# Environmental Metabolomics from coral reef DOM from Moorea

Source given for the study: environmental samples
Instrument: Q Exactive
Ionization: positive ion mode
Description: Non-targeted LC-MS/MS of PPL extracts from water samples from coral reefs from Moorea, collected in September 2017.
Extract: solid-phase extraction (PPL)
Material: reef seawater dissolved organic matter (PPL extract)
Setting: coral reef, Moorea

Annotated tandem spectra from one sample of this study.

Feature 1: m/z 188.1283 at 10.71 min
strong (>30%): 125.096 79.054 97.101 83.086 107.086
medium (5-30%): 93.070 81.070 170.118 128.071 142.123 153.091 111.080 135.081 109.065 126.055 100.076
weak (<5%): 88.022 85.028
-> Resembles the [M+H]+ spectrum of Azelaic acid (O=C(O)CCCCCCCC(=O)O, m/z 189.1121); the precursor differs by +HN -O. Likely C9H17NO3, observed as [M+H]+. The scaffold is a hypothesis.
Fragment ions: 79.054: C6H7+; 81.070: C6H9+; 83.086: C6H11+; 85.028: C4H5O2+; 93.070: C7H9+; 97.101: C7H13+; 107.086: C8H11+; 111.080: C7H11O+; 125.096: C8H13O+; 135.081: C9H11O+; 142.123: C8H16NO+; 153.091: C9H13O2+; 170.118: C9H16NO2+

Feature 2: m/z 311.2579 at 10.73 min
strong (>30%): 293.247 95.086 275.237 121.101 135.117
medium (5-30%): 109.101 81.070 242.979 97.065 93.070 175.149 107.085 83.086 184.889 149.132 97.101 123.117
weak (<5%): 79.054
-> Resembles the [M+H]+ spectrum of FA 20:2 (m/z 309.2788); the precursor differs by +O -CH2. Ion C19H35O3+, neutral C19H34O3. The formula is firmer than the structure.
Fragment ions: 79.054: C6H7+; 81.070: C6H9+; 83.086: C6H11+; 93.070: C7H9+; 95.086: C7H11+; 97.065: C6H9O+; 97.101: C7H13+; 107.085: C8H11+; 109.101: C8H13+; 121.101: C9H13+; 123.117: C9H15+; 135.117: C10H15+; 149.132: C11H17+; 275.237: C19H31O+; 293.247: C19H33O2+

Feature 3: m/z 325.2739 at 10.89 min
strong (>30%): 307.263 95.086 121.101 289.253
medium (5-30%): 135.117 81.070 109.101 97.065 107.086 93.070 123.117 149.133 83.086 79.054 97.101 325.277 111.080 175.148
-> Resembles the [M+H]+ spectrum of FA 20:2 (m/z 309.2788); the precursor differs by +O. Formula C20H36O3, [M+H]+. Reads as an extra oxygen (hydroxylated or oxidized form). Treat the relationship as a lead only.
Fragment ions: 79.054: C6H7+; 81.070: C6H9+; 83.086: C6H11+; 93.070: C7H9+; 95.086: C7H11+; 97.065: C6H9O+; 97.101: C7H13+; 107.086: C8H11+; 109.101: C8H13+; 111.080: C7H11O+; 121.101: C9H13+; 123.117: C9H15+; 135.117: C10H15+; 149.133: C11H17+; 175.148: C13H19+; 289.253: C20H33O+; 307.263: C20H35O2+; 325.277: C20H37O3+ (precursor)

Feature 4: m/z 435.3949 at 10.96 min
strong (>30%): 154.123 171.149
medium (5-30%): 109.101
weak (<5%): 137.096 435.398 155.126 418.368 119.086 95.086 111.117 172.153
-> Composition C27H51N2O2+; not identified further. (p = 1.00).
Fragment ions: 109.101: C8H13+; 137.096: C9H13O+; 154.123: C9H16NO+; 171.149: C9H19N2O+; 435.398: C27H51N2O2+ (precursor)

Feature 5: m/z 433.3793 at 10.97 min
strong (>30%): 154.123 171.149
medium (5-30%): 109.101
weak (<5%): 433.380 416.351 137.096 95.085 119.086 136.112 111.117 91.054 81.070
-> Composition C27H49N2O2+; not identified further. (p = 0.99).
Fragment ions: 109.101: C8H13+; 154.123: C9H16NO+; 171.149: C9H19N2O+; 433.380: C27H49N2O2+ (precursor)

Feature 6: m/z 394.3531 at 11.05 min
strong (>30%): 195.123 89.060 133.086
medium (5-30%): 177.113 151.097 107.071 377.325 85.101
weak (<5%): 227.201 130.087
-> Ion C21H48NO5+, likely [M+NH4]+ of C21H44O5; structure open. Class: Organooxygen compounds. (p = 0.98).
Fragment ions: 85.101: C6H13+; 107.071: C4H11O3+; 151.097: C6H15O4+; 195.123: C8H19O5+; 377.325: C21H45O5+
Possible structures for C21H44O5 [M+NH4]+ (probability): 2-[2-[2-(2-tridecoxyethoxy)ethoxy]ethoxy]ethanol, CCCCCCCCCCCCCOCCOCCOCCOCCO: 13%; 2-[2-[2-(2-tridecan-7-yloxyethoxy)ethoxy]ethoxy]ethanol, CCCCCCC(CCCCCC)OCCOCCOCCOCCO: 6%; CCCCCCCCCCCC(C)OCCOCCOCCOCCO (in silico): 4%; something else: 77%

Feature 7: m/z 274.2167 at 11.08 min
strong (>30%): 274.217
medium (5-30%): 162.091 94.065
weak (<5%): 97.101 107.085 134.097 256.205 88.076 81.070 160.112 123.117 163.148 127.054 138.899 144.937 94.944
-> Composition C18H28NO+; not identified further. (p = 0.98).
Fragment ions: 81.070: C6H9+; 88.076: C4H10NO+; 94.065: C6H8N+; 97.101: C7H13+; 107.085: C8H11+; 123.117: C9H15+; 127.054: C10H7+; 134.097: C9H12N+; 160.112: C11H14N+; 162.091: C10H12NO+; 163.148: C12H19+; 256.205: C18H26N+; 274.217: C18H28NO+ (precursor)

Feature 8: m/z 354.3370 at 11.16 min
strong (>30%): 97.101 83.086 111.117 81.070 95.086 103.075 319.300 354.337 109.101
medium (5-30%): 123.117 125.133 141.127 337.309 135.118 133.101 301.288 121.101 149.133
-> Composition C22H44NO2+; not identified further. (p = 0.96).
Fragment ions: 81.070: C6H9+; 83.086: C6H11+; 95.086: C7H11+; 97.101: C7H13+; 103.075: C5H11O2+; 109.101: C8H13+; 111.117: C8H15+; 121.101: C9H13+; 123.117: C9H15+; 125.133: C9H17+; 133.101: C10H13+; 135.118: C10H15+; 141.127: C9H17O+; 149.133: C11H17+; 301.288: C22H37+; 319.300: C22H39O+; 337.309: C22H41O2+; 354.337: C22H44NO2+ (precursor)

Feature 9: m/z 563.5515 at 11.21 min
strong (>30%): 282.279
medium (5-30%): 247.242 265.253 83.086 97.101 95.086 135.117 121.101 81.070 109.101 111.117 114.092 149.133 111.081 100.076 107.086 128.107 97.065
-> Composition C36H71N2O2+; not identified further. Class: Fatty Acyls. (p = 1.00).
Fragment ions: 81.070: C6H9+; 83.086: C6H11+; 95.086: C7H11+; 97.065: C6H9O+; 97.101: C7H13+; 100.076: C5H10NO+; 107.086: C8H11+; 109.101: C8H13+; 111.081: C7H11O+; 111.117: C8H15+; 114.092: C6H12NO+; 121.101: C9H13+; 128.107: C7H14NO+; 135.117: C10H15+; 149.133: C11H17+; 247.242: C18H31+; 265.253: C18H33O+; 282.279: C18H36NO+

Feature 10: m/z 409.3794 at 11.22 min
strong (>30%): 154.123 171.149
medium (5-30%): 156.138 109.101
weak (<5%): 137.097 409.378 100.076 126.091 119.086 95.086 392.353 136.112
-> Composition C25H49N2O2+; not identified further. (p = 0.99).
Fragment ions: 109.101: C8H13+; 154.123: C9H16NO+; 156.138: C9H18NO+; 171.149: C9H19N2O+; 409.378: C25H49N2O2+ (precursor)

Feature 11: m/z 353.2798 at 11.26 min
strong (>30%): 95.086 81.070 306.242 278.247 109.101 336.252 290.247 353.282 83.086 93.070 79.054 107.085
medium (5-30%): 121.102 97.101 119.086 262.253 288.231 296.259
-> Composition C20H37N2O3+; not identified further. (p = 0.99).
Fragment ions: 79.054: C6H7+; 81.070: C6H9+; 83.086: C6H11+; 93.070: C7H9+; 95.086: C7H11+; 97.101: C7H13+; 107.085: C8H11+; 109.101: C8H13+; 119.086: C9H11+; 121.102: C9H13+; 262.253: C18H32N+; 278.247: C18H32NO+; 288.231: C19H30NO+; 290.247: C19H32NO+; 296.259: C18H34NO2+; 306.242: C19H32NO2+; 336.252: C20H34NO3+; 353.282: C20H37N2O3+ (precursor)

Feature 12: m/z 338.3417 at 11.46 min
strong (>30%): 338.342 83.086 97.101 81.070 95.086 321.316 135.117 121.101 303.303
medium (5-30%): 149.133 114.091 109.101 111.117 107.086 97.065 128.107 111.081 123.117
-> Composition C22H44NO+; not identified further. Class: Fatty Acyls. (p = 1.00).
Fragment ions: 81.070: C6H9+; 83.086: C6H11+; 95.086: C7H11+; 97.065: C6H9O+; 97.101: C7H13+; 107.086: C8H11+; 109.101: C8H13+; 111.081: C7H11O+; 111.117: C8H15+; 114.091: C6H12NO+; 121.101: C9H13+; 123.117: C9H15+; 128.107: C7H14NO+; 135.117: C10H15+; 149.133: C11H17+; 303.303: C22H39+; 321.316: C22H41O+; 338.342: C22H44NO+ (precursor)

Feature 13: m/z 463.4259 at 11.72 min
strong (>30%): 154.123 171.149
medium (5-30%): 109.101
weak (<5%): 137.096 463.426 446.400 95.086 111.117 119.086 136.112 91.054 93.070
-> Composition C29H55N2O2+; not identified further. (p = 0.99).
Fragment ions: 109.101: C8H13+; 154.123: C9H16NO+; 171.149: C9H19N2O+; 463.426: C29H55N2O2+ (precursor)
